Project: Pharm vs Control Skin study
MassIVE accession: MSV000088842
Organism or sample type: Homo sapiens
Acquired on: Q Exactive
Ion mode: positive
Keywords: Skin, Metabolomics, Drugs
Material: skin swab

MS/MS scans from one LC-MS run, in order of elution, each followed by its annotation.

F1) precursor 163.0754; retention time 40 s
163.075 = 36 "precursor"
145.008 = 19
139.983 = 12
135.080 = 25 "C9H11O+"
131.049 = 20 "C9H7O+"
117.055 = 17
105.034 = 100 "C7H5O+"
85.029 = 20 "C4H5O2+"
78.040 = 17
69.034 = 12 "C4H5O+"
Annotation: C10H11O2+; most likely C10H10O2 as [M+H]+. No structure assigned.
Structure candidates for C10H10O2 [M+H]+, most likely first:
Benzoylacetone, CC(=O)CC(=O)c1ccccc1 28%
1,4-bis(ethenyl)-3,8-dioxatricyclo[5.1.0.02,4]oct-5-ene, C=CC12C=CC3OC3(C=C)C1O2 5%
tricyclo[5.2.1.02,6]dec-4-ene-3,8-dione, O=C1CC2CC1C1C=CC(=O)C21 5%
something else 62%

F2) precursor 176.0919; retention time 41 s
159.076 = 44
159.065 = 47 "C7H11O4+"
141.055 = 100 "C7H9O3+"
125.003 = 15
115.087 = 8
113.071 = 21
113.060 = 41 "C6H9O2+"
78.038 = 16
71.049 = 9 "C4H7O+"
70.066 = 27
Annotation: Composition C7H14NO4+; not identified further.

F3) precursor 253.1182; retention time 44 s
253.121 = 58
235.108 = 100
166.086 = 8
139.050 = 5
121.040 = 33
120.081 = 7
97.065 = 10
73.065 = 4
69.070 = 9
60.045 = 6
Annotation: Not annotated.
